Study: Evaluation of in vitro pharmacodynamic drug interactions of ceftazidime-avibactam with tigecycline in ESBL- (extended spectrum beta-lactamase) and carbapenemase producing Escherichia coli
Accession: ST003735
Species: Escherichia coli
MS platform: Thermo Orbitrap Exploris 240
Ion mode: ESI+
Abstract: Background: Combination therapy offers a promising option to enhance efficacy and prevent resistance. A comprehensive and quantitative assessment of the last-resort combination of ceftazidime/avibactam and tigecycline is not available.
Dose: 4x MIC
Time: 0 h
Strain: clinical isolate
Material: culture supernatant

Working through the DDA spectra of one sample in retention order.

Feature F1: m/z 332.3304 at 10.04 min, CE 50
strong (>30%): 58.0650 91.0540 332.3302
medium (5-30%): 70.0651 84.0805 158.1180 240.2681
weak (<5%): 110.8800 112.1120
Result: Ion formula C23H42N+; adduct and structure open.
Peak formulas, by exact mass: m/z 332.3302 C23H42N+ (precursor); m/z 240.2681 C16H34N+ (C7H8 lost); m/z 91.0540 C7H7+; m/z 84.0805 C5H10N+; m/z 70.0651 C4H8N+; m/z 58.0650 C3H8N+

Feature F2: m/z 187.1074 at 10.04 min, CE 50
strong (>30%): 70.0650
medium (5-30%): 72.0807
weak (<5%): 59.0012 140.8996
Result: Ion formula C8H15N2O3+; adduct and structure open. Class: Carboxylic acids and derivatives. Possibly formed in the source.
Peak formulas, by exact mass: m/z 72.0807 C4H10N+; m/z 70.0650 C4H8N+

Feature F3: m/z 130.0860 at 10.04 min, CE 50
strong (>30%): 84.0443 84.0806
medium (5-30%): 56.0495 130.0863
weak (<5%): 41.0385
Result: Ion formula C6H12NO2+; adduct and structure open. Possibly formed in the source.
Peak formulas, by exact mass: m/z 130.0863 C6H12NO2+ (precursor); m/z 84.0806 C5H10N+ (CH2O2 lost); m/z 84.0443 C4H6NO+ (C2H6O lost); m/z 56.0495 C3H6N+ (C3H6O2 lost)

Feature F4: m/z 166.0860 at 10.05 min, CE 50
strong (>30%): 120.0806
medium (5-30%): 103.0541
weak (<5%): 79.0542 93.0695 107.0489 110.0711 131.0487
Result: C9H11NO2, seen as [M+H]+. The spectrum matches Phenylalanine, NC(Cc1ccccc1)C(=O)O (MSI level 2).
Peak formulas, by exact mass: m/z 131.0487 C9H7O+ (H2O + NH3 lost); m/z 120.0806 C8H10N+ (CH2O2 lost); m/z 107.0489 C7H7O+ (C2H5NO lost); m/z 103.0541 C8H7+ (CH5NO2 lost); m/z 93.0695 C7H9+ (C2H3NO2 lost); m/z 79.0542 C6H7+ (C3H5NO2 lost)

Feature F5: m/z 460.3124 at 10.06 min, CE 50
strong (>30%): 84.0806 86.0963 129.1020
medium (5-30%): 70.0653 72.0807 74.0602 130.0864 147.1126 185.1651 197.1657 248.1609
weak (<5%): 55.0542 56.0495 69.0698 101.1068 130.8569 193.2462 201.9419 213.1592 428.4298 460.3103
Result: Ion formula C21H42N5O6+; adduct and structure open. Class: Polypeptides.
Peak formulas, by exact mass: m/z 460.3103 C21H42N5O6+ (precursor); m/z 248.1609 C10H22N3O4+; m/z 185.1651 C10H21N2O+; m/z 147.1126 C6H15N2O2+; m/z 130.0864 C6H12NO2+; m/z 129.1020 C6H13N2O+; m/z 86.0963 C5H12N+; m/z 84.0806 C5H10N+; m/z 74.0602 C3H8NO+; m/z 72.0807 C4H10N+; m/z 70.0653 C4H8N+; m/z 69.0698 C5H9+; m/z 56.0495 C3H6N+

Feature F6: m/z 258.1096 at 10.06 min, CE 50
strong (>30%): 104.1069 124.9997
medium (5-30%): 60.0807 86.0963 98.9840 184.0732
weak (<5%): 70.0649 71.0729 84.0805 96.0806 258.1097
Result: Glycero-3-phosphocholine, C8H20NO6P, [M+H]+, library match (level 2). SMILES C[N+](C)(C)CCOP(=O)([O-])OCC(O)CO.
Peak formulas, by exact mass: m/z 258.1097 C8H21NO6P+ (precursor); m/z 184.0732 C5H15NO4P+ (C3H6O2 lost); m/z 124.9997 C2H6O4P+; m/z 104.1069 C5H14NO+; m/z 98.9840 H4O4P+; m/z 86.0963 C5H12N+; m/z 60.0807 C3H10N+

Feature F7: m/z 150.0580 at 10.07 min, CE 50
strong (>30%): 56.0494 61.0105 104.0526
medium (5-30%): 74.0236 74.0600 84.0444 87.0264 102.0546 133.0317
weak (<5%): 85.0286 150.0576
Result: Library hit: Methionine; C5H11NO2S; [M+H]+; CSCCC(N)C(=O)O.
Peak formulas, by exact mass: m/z 150.0576 C5H12NO2S+ (precursor); m/z 133.0317 C5H9O2S+ (NH3 lost); m/z 104.0526 C4H10NS+ (CH2O2 lost); m/z 102.0546 C4H8NO2+ (CH4S lost); m/z 87.0264 C4H7S+ (CH5NO2 lost); m/z 85.0286 C4H5O2+ (CH7NS lost); m/z 84.0444 C4H6NO+ (CH6OS lost); m/z 74.0600 C3H8NO+ (C2H4OS lost); m/z 74.0236 C2H4NO2+ (C3H8S lost); m/z 61.0105 C2H5S+ (C3H7NO2 lost); m/z 56.0494 C3H6N+ (C2H6O2S lost)

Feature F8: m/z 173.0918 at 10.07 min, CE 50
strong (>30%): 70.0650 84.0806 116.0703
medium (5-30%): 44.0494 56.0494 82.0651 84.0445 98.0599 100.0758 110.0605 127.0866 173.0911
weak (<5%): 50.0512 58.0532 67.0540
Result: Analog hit: Gly-Ile | CCC(C)C(NC(=O)CN)C(=O)O | [M+H]+ | delta -16.0313 | -CH4. So [M+H]+ of C7H12N2O3. The scaffold is a hypothesis.
Peak formulas, by exact mass: m/z 173.0911 C7H13N2O3+ (precursor); m/z 127.0866 C6H11N2O+ (CH2O2 lost); m/z 116.0703 C5H10NO2+ (C2H3NO lost); m/z 110.0605 C6H8NO+ (CH5NO2 lost); m/z 84.0806 C5H10N+ (C2H3NO3 lost); m/z 84.0445 C4H6NO+ (C3H7NO2 lost); m/z 70.0650 C4H8N+; m/z 56.0494 C3H6N+

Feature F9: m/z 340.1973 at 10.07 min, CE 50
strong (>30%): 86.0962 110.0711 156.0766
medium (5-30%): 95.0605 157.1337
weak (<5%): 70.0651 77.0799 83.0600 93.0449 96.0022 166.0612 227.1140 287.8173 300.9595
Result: Ion C15H26N5O4+, likely [M+H]+ of C15H25N5O4; structure open.
Peak formulas, by exact mass: m/z 157.1337 C8H17N2O+; m/z 156.0766 C6H10N3O2+; m/z 110.0711 C5H8N3+; m/z 95.0605 C5H7N2+; m/z 86.0962 C5H12N+; m/z 83.0600 C4H7N2+
Structure candidates for C15H25N5O4 [M+H]+, most likely first: 0.46 CCC(C)C(NC(=O)C(C)N)C(=O)NC(Cc1cnc[nH]1)C(=O)O; 0.05 CC(C)CC(NC(=O)C(C)N)C(=O)NC(Cc1cnc[nH]1)C(=O)O; 0.49 none of these

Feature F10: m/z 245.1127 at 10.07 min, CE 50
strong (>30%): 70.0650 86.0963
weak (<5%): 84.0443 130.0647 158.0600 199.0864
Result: Ion formula C10H17N2O5+; adduct and structure open. Class: Carboxylic acids and derivatives. Possibly formed in the source.
Peak formulas, by exact mass: m/z 86.0963 C5H12N+; m/z 70.0650 C4H8N+

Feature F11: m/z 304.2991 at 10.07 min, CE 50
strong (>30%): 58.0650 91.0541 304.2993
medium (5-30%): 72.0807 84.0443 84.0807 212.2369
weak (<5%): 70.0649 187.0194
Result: Benzododecinium, CCCCCCCCCCCC[N+](C)(C)Cc1ccccc1 or a close isomer (C21H38N, [M]+).
Peak formulas, by exact mass: m/z 304.2993 C21H38N+ (precursor); m/z 212.2369 C14H30N+ (C7H8 lost); m/z 91.0541 C7H7+; m/z 84.0807 C5H10N+; m/z 72.0807 C4H10N+; m/z 58.0650 C3H8N+
Structure candidates for C21H38N [M]+, most likely first: 0.96 Benzododecinium, CCCCCCCCCCCC[N+](C)(C)Cc1ccccc1; 0.04 none of these

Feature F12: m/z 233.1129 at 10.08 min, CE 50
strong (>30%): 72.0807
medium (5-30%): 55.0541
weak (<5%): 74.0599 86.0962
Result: Ion C9H17N2O5+, likely [M+H]+ of C9H16N2O5; structure open.
Peak formulas, by exact mass: m/z 72.0807 C4H10N+; m/z 55.0541 C4H7+
Structure candidates for C9H16N2O5 [M+H]+, most likely first: 0.46 H-val-asp-oh, CC(C)C(N)C(=O)NC(CC(=O)O)C(=O)O; 0.54 none of these

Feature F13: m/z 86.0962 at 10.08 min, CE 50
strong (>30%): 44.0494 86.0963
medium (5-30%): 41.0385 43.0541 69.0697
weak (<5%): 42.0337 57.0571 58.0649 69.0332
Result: Ion formula C5H12N+; adduct and structure open. Possibly formed in the source.
Peak formulas, by exact mass: m/z 86.0963 C5H12N+ (precursor); m/z 69.0697 C5H9+ (NH3 lost); m/z 44.0494 C2H6N+ (C3H6 lost); m/z 43.0541 C3H7+ (C2H5N lost); m/z 42.0337 C2H4N+ (C3H8 lost); m/z 41.0385 C3H5+ (C2H7N lost)

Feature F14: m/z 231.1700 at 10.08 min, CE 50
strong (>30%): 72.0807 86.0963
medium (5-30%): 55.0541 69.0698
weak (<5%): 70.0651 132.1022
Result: C11H22N2O3, seen as [M+H]+. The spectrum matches ValylIsoleucine, CCC(C)C(NC(=O)C(N)C(C)C)C(=O)O (MSI level 2). Stereochemistry is not determined.
Peak formulas, by exact mass: m/z 132.1022 C6H14NO2+ (C5H9NO lost); m/z 86.0963 C5H12N+; m/z 72.0807 C4H10N+; m/z 70.0651 C4H8N+; m/z 55.0541 C4H7+

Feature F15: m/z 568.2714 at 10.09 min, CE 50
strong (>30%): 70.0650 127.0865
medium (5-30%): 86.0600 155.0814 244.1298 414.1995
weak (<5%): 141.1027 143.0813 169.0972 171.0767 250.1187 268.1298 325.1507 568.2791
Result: Ion C24H38N7O9+, likely [M+H]+ of C24H37N7O9; structure open.
Peak formulas, by exact mass: m/z 155.0814 C7H11N2O2+; m/z 127.0865 C6H11N2O+; m/z 86.0600 C4H8NO+; m/z 70.0650 C4H8N+
Structure candidates for C24H37N7O9 [M+H]+, most likely first: 0.18 CC(NC(=O)C1CCCN1C(=O)CNC(=O)C1CC(O)CN1C(=O)C1CCCN1C(=O)CN)C(=O)NCC(=O)O (in silico); 0.82 none of these

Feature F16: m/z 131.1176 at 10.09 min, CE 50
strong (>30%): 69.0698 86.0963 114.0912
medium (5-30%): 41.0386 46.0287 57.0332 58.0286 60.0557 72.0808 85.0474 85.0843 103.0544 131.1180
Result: Ion C6H15N2O+, likely [M+H]+ of C6H14N2O; structure open. Class: Carboxylic acids and derivatives.
Peak formulas, by exact mass: m/z 131.1180 C6H15N2O+ (precursor); m/z 114.0912 C6H12NO+ (NH3 lost); m/z 86.0963 C5H12N+ (CH3NO lost); m/z 72.0808 C4H10N+ (C2H5NO lost); m/z 69.0698 C5H9+ (CH6N2O lost); m/z 58.0286 C2H4NO+ (C4H11N lost); m/z 57.0332 C3H5O+ (C3H10N2 lost); m/z 46.0287 CH4NO+ (C5H11N lost); m/z 41.0386 C3H5+ (C3H10N2O lost)
Structure candidates for C6H14N2O [M+H]+, most likely first: 0.45 N-(5-aminopentyl)formamide, NCCCCCNC=O; 0.55 none of these

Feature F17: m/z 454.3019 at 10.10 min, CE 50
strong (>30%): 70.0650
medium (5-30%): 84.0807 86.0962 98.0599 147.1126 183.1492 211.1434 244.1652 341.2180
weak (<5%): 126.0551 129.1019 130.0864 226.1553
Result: Ion C22H40N5O5+, likely [M+H]+ of C22H39N5O5; structure open.
Peak formulas, by exact mass: m/z 341.2180 C16H29N4O4+; m/z 244.1652 C11H22N3O3+; m/z 211.1434 C11H19N2O2+; m/z 183.1492 C10H19N2O+; m/z 147.1126 C6H15N2O2+; m/z 130.0864 C6H12NO2+; m/z 129.1019 C6H13N2O+; m/z 98.0599 C5H8NO+; m/z 86.0962 C5H12N+; m/z 84.0807 C5H10N+; m/z 70.0650 C4H8N+
Structure candidates for C22H39N5O5 [M+H]+, most likely first: 0.20 CCC(C)C(N)C(=O)N1CCCC1C(=O)N1CCCC1C(=O)NC(CCCCN)C(=O)O (in silico); 0.80 none of these

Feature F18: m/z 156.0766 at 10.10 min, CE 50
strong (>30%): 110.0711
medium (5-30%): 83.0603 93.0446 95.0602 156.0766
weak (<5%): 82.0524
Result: C6H9N3O2, seen as [M+H]+. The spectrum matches histidine, NC(Cc1cnc[nH]1)C(=O)O (MSI level 2).
Peak formulas, by exact mass: m/z 156.0766 C6H10N3O2+ (precursor); m/z 110.0711 C5H8N3+ histidine immonium; m/z 95.0602 C5H7N2+ (CH3NO2 lost); m/z 93.0446 C5H5N2+ (CH5NO2 lost); m/z 83.0603 C4H7N2+ from *Cc1cnc[nH]1
